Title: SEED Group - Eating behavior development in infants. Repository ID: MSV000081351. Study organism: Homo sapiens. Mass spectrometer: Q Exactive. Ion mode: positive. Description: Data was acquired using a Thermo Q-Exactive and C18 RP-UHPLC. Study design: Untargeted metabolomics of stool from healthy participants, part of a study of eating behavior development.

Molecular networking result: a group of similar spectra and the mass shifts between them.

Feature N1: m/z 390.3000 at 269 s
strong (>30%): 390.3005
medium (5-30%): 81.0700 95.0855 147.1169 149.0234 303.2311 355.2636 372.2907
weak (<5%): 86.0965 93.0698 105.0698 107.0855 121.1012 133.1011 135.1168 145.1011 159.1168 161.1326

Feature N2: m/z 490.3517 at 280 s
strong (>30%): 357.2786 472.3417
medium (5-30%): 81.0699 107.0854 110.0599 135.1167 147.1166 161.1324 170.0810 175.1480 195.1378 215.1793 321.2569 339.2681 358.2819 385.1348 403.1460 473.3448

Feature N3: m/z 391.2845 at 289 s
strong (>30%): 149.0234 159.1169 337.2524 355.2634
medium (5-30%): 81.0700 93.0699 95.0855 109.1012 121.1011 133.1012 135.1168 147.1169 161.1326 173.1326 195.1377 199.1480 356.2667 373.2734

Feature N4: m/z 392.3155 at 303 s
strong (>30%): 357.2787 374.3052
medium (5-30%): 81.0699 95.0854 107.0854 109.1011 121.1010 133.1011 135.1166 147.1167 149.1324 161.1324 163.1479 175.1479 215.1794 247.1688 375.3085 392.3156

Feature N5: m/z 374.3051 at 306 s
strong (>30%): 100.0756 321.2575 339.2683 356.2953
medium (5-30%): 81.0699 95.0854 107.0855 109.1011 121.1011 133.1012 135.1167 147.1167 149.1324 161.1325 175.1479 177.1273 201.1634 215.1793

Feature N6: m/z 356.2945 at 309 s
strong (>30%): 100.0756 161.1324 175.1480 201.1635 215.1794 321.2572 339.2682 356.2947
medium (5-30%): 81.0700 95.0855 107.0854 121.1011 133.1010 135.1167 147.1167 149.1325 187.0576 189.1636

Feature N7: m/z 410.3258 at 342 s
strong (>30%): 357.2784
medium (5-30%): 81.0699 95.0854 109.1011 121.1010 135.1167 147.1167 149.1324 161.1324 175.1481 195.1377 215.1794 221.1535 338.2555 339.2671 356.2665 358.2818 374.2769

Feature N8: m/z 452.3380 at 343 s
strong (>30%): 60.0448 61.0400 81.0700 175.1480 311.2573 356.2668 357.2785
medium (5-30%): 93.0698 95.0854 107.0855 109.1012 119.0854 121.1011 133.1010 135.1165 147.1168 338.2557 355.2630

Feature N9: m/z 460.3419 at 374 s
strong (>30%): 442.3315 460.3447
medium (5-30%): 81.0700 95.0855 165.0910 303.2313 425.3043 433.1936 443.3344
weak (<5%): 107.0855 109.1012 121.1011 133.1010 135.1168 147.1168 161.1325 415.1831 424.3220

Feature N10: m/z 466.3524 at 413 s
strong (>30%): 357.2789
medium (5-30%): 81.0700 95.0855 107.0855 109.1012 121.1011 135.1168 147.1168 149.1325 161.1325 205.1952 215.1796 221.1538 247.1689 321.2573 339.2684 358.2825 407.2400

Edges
N10 = N7 +C3H4O (56.0266)
N8 = N7 +C2H2O (42.0123)
N10 = N4 +C3H6O2 (74.0369)
N2 = N10 +C2 (23.9993)
N4 = N5 +H2O (18.0104)
N4 = N1 +H2 (2.0155)
N5 = N6 +H2O (18.0106)
N3 = N1 +O -HN (0.9844)
N9 = N1 +C4H6O (70.0418)

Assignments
N7: Formula C24H40O4, ion [M+NH4]+. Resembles Deoxycholic acid (CC(CCC(=O)O)C1CCC2C3CCC4CC(O)CCC4(C)C3CC(O)C12C) but not peak for peak; possibly an isomer. Alternative with the same formula: ChenoDeoxyCholic acid (CC(CCC(=O)O)C1CCC2C3C(O)CC4CC(O)CCC4(C)C3CCC12C). Compound class: Lipids and lipid-like molecules > Steroids and steroid derivatives.
N10: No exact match. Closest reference: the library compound, CC(CCC(=O)O)C1CCC2C3C(O)CC4CC(OC(=O)CCC(=O)O)CCC4(C)C3CCC12C ([M+NH4]+ 510.3425), shifted by -43.9898 (-CO2). Formula C27H44O5, [M+NH4]+. Reads as a carboxyl group missing. Treat the relationship as a lead only.
N8: Main product ions: 357.2785 C24H37O2+, 311.2573 C19H35O3+. Composition C26H46NO5+; not identified further. Likely class: Steroids and steroid derivatives. (p = 0.95)
N4: Composition C24H42NO3+; not identified further. Likely class: Steroids and steroid derivatives. (p = 1.00)
N2: Composition C29H48NO5+; not identified further. Likely class: Steroids and steroid derivatives.
N5: Fragment formulas: 356.2953 C24H38NO+, 339.2683 C24H35O+, 321.2575 C24H33+, 175.1479 C13H19+, 95.0854 C7H11+, 81.0699 C6H9+. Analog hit: Deoxycholic acid | CC(CCC(=O)O)C1CCC2C3CCC4CC(O)CCC4(C)C3CC(O)C12C | [M+H-H2O]+ | delta -0.9840 | +HN -O. Ion formula C24H40NO2+. Most simply O replaced by NH (such as acid to amide), position undetermined. The scaffold is a hypothesis.
N1: Composition C24H40NO3+; not identified further. Likely class: Steroids and steroid derivatives.
N6: Fragments: 339.2682 C24H35O+, 100.0756 C5H10NO+. Composition C24H38NO+; not identified further. Likely class: Steroids and steroid derivatives. (p = 0.99)
N3: Main product ions: 355.2634 C24H35O2+, 337.2524 C24H33O+, 149.0234 C8H5O3+. Composition C24H39O4+; not identified further. Likely class: Steroids and steroid derivatives. (p = 1.00)
N9: Composition C28H46NO4+; not identified further.
